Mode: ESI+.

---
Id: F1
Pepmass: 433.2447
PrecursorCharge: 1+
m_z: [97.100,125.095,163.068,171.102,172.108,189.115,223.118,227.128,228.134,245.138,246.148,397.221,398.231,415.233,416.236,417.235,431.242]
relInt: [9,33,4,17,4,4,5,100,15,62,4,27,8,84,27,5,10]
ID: Ion formula probably C21H37O9+. RT = 4.2 min.
Fragment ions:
  97.100: C7H13+
  125.095: C8H13O+
  171.102: C9H15O3+
  223.118: C9H19O6+
  227.128: C12H19O4+
  245.138: C12H21O5+
  397.221: C21H33O7+
  415.233: C21H35O8+

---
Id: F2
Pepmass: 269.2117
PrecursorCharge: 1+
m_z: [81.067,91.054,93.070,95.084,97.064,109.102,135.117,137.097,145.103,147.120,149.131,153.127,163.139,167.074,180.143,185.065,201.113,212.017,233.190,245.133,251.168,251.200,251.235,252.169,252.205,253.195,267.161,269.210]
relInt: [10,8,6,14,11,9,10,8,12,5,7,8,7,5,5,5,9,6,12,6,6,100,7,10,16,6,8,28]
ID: Composition C16H29O3+; not identified further. RT = 4.4 min.
Fragment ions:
  91.054: C7H7+
  93.070: C7H9+
  97.064: C6H9O+
  109.102: C8H13+
  135.117: C10H15+
  153.127: C10H17O+
  233.190: C16H25O+
  251.200: C16H27O2+
  269.210: C16H29O3+ (precursor)
Chance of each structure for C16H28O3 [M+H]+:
  2-heptyl-6-hydroxy-2,3,6,7,8,9-hexahydrooxecin-10-one, CCCCCCCC1CC=CC(O)CCCC(=O)O1 (7%)
  Pseudopyronine A, CCCCCCC1=C(O)CC(CCCCC)OC1=O (4%)
  something else (89%)

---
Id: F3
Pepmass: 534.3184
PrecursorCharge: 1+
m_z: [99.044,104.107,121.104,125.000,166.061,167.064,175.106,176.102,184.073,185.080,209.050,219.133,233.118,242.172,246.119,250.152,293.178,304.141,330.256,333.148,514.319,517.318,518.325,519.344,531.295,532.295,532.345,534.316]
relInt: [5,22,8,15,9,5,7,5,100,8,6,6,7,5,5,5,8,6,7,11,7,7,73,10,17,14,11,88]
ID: Composition C26H49NO8P+; not identified further. Class: Glycerophospholipids. RT = 4.8 min.
Fragment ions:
  99.044: C5H7O2+
  104.107: C5H14NO+
  125.000: C2H6O4P+
  184.073: C5H15NO4P+
  185.080: C9H13O4+
  233.118: C14H17O3+
  534.316: C26H49NO8P+ (precursor)

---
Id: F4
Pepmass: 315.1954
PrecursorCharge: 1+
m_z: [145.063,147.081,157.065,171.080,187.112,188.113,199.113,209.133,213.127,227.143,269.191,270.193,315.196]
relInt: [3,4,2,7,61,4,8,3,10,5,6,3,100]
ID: Putatively 1,4a-dimethyl-9-oxo-7-propan-2-yl-3,4,10,10a-tetrahydro-2H-phenanthrene-1-carboxylic acid (C20H26O3, [M+H]+): CC(C)c1ccc2c(c1)C(=O)CC1C(C)(C(=O)O)CCCC21C. Belongs to Prenol lipids. RT = 5.5 min.
Fragment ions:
  147.081: C10H11O+
  157.065: C11H9O+
  171.080: C12H11O+
  187.112: C13H15O+
  209.133: C16H17+
  213.127: C15H17O+
  227.143: C16H19O+
  315.196: C20H27O3+ (precursor)

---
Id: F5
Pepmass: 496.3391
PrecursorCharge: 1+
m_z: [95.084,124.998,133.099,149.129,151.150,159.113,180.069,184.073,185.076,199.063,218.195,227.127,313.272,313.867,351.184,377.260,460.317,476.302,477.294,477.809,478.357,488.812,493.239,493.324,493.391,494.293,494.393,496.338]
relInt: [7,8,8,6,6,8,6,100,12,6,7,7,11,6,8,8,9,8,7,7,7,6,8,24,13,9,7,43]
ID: Lipid: LPC 16:0 (C24H50NO7P, [M+H]+). RT = 5.9 min.
Fragment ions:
  184.073: C5H15NO4P+
  227.127: C12H19O4+
  313.272: C19H37O3+
  460.317: C24H47NO5P+
  496.338: C24H51NO7P+ (precursor)

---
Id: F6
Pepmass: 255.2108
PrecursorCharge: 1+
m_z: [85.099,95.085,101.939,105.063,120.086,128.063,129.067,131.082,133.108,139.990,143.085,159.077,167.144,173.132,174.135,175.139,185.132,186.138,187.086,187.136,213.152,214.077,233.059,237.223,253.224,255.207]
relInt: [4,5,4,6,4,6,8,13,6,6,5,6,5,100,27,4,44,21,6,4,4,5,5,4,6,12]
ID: Composition C19H27+; not identified further. May be an in-source fragment. RT = 6.3 min.
Fragment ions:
  95.085: C7H11+
  143.085: C11H11+
  173.132: C13H17+
  185.132: C14H17+

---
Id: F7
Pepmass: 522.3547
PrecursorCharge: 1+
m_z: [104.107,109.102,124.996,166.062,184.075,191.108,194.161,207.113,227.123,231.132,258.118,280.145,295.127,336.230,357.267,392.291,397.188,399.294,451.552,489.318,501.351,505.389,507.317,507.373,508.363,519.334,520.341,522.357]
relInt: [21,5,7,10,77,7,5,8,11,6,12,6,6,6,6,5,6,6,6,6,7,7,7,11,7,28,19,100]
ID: Composition C26H53NO7P+; not identified further. Class: Glycerophospholipids. RT = 6.4 min.
Fragment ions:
  104.107: C5H14NO+
  166.062: C5H13NO3P+
  184.075: C12H10NO+
  207.113: C9H20O3P+
  336.230: C16H35NO4P+
  392.291: C20H43NO4P+
  522.357: C26H53NO7P+ (precursor)

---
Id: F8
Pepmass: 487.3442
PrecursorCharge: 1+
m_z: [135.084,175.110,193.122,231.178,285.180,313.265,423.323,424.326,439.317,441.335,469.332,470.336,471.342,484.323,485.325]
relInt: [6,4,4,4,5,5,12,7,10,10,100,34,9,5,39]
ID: Composition C30H47O5+; not identified further. RT = 6.8 min.
Fragment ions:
  193.122: C12H17O2+
  441.335: C29H45O3+
  469.332: C30H45O4+

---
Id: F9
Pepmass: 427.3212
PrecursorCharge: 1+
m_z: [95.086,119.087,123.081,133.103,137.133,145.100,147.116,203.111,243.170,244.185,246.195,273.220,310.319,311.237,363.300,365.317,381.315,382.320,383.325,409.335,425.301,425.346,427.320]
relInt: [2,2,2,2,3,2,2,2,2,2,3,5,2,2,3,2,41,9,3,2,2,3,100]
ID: Composition C28H43O3+; not identified further. RT = 7.0 min.
Fragment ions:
  123.081: C8H11O+
  137.133: C10H17+
  145.100: C11H13+
  147.116: C11H15+
  273.220: C19H29O+
  311.237: C22H31O+
  381.315: C27H41O+
  427.320: C28H43O3+ (precursor)

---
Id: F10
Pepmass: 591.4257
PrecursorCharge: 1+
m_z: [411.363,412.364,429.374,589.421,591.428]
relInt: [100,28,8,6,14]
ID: C35H59O7+; most likely C35H58O7 as [M+H]+. No structure assigned. RT = 7.0 min.
Fragment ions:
  411.363: C29H47O+
  591.428: C35H59O7+ (precursor)
Chance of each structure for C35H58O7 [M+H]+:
  CCC(CCC(C)C1CCC2C3C(=O)C=C4CC(OC5OC(CO)C(O)C(O)C5O)CCC4(C)C3CCC12C)C(C)C (47%)
  something else (53%)

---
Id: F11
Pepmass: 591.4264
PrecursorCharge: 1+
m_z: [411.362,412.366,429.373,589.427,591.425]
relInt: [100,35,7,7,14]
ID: C35H59O7+; most likely C35H58O7 as [M+H]+. No structure assigned. RT = 7.0 min.
Fragment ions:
  411.362: C29H47O+
  429.373: C29H49O2+
  591.425: C35H59O7+ (precursor)
Chance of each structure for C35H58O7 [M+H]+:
  CCC(CCC(C)C1CCC2C3C(=O)C=C4CC(OC5OC(CO)C(O)C(O)C5O)CCC4(C)C3CCC12C)C(C)C (47%)
  something else (53%)

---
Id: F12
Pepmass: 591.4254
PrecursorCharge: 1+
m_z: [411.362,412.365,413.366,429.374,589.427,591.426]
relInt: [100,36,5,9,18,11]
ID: C35H59O7+; most likely C35H58O7 as [M+H]+. No structure assigned. RT = 7.1 min.
Fragment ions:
  411.362: C29H47O+
  591.426: C35H59O7+ (precursor)
Chance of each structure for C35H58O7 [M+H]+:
  CCC(CCC(C)C1CCC2C3C(=O)C=C4CC(OC5OC(CO)C(O)C(O)C5O)CCC4(C)C3CCC12C)C(C)C (47%)
  something else (53%)

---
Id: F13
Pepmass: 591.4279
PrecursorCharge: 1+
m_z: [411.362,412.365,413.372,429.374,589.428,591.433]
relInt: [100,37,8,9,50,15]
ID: C35H59O7+; most likely C35H58O7 as [M+H]+. No structure assigned. RT = 7.1 min.
Fragment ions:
  411.362: C29H47O+
  429.374: C29H49O2+
Chance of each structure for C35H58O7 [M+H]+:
  CCC(CCC(C)C1CCC2C3C(=O)C=C4CC(OC5OC(CO)C(O)C(O)C5O)CCC4(C)C3CCC12C)C(C)C (47%)
  something else (53%)

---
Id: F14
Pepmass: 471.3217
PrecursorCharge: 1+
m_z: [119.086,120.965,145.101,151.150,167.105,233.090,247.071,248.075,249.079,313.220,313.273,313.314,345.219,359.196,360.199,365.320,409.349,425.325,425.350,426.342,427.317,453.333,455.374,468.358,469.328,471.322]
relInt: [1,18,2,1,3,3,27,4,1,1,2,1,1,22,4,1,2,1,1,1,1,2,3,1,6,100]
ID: C24H49NaO5P+; most likely C24H49O5P as [M+Na]+. No structure assigned. Class: Organic phosphoric acids and derivatives. RT = 7.6 min.
Fragment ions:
  119.086: C9H11+
  145.101: C11H13+
  233.090: C8H19NaO4P+
  247.071: C8H17NaO5P+
  345.219: C18H34O4P+
  359.196: C16H33NaO5P+
  471.322: C24H49NaO5P+ (precursor)
Chance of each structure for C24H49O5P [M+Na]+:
  bis(2-ethylhexyl) (2-ethyl-6-oxohexyl) phosphate, CCCCC(CC)COP(=O)(OCC(CC)CCCC)OCC(CC)CCCC=O (43%)
  CCCCC(CC)COP(=O)(OCC(CC)CCCC)OCC(CC)CCC(C)=O (in silico) (3%)
  something else (54%)

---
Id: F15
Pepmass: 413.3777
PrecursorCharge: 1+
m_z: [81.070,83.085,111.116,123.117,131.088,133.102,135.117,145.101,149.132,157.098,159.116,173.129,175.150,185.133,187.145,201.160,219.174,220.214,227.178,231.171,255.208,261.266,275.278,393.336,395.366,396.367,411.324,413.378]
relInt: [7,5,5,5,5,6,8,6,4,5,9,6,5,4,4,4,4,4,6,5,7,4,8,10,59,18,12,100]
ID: Composition C29H49O+; not identified further. Class: Steroids and steroid derivatives. RT = 7.7 min.
Fragment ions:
  81.070: C6H9+
  83.085: C6H11+
  123.117: C9H15+
  135.117: C10H15+
  145.101: C11H13+
  149.132: C11H17+
  159.116: C12H15+
  185.133: C14H17+
  219.174: C15H23O+
  227.178: C17H23+
  395.366: C29H47+
  413.378: C29H49O+ (precursor)
Chance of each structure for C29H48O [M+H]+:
  CC(C)CCCC(C)C1CCC2C3=CC=C4CCC(O)CCC4(C)C(CCC21C)C3 (10%)
  C=C(C)C(CC)CCC(C)C1CCC2C3CC=C4CCCC(O)C4(C)C3CCC12C (5%)
  something else (85%)

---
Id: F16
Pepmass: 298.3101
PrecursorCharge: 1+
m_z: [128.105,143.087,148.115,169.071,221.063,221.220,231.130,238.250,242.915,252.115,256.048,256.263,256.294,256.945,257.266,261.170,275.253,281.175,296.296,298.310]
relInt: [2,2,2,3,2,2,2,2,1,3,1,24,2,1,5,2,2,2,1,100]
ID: Composition C19H40NO+; not identified further. RT = 7.8 min.
Fragment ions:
  256.263: C16H34NO+
  298.310: C19H40NO+ (precursor)
Chance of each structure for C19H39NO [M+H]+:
  Hexadecanoic acid propylamide, CCCCCCCCCCCCCCCC(=O)NCCC (17%)
  Palmitoylisopropylamide, CCCCCCCCCCCCCCCC(=O)NC(C)C (5%)
  something else (78%)

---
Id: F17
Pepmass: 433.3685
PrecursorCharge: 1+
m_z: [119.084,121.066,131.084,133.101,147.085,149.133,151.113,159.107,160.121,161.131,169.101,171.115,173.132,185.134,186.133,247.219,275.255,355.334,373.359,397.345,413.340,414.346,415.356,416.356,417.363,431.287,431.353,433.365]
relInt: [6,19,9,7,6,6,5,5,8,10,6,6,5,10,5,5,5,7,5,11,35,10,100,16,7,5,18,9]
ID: Composition C28H49O3+; not identified further. RT = 8.0 min.
Fragment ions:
  119.084: C9H11+
  131.084: C10H11+
  133.101: C10H13+
  161.131: C12H17+
  169.101: C13H13+
  173.132: C13H17+
  355.334: C26H43+
  397.345: C28H45O+
  415.356: C28H47O2+
  433.365: C28H49O3+ (precursor)

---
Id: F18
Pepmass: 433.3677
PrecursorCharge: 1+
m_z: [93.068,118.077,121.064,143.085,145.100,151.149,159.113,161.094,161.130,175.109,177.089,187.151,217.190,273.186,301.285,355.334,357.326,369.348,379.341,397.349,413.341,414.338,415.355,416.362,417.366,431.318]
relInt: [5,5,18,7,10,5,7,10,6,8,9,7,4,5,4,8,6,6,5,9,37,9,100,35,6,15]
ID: Composition C28H49O3+; not identified further. RT = 8.1 min.
Fragment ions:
  121.064: C8H9O+
  143.085: C11H11+
  145.100: C11H13+
  151.149: C11H19+
  355.334: C26H43+
  415.355: C28H47O2+
  416.362: C28H48O2+•
Chance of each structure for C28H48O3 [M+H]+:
  CC(C)CCCC(C)C1CC(O)C2(CO)C3=CCC4CC(O)CCC4(C)C3CCC12C (8%)
  ergosta-7-ene-3beta,5alpha,6beta-triol, CC(C)C(C)CCC(C)C1CCC2C3=CC(O)C4(O)CC(O)CCC4(C)C3CCC21C (3%)
  something else (89%)
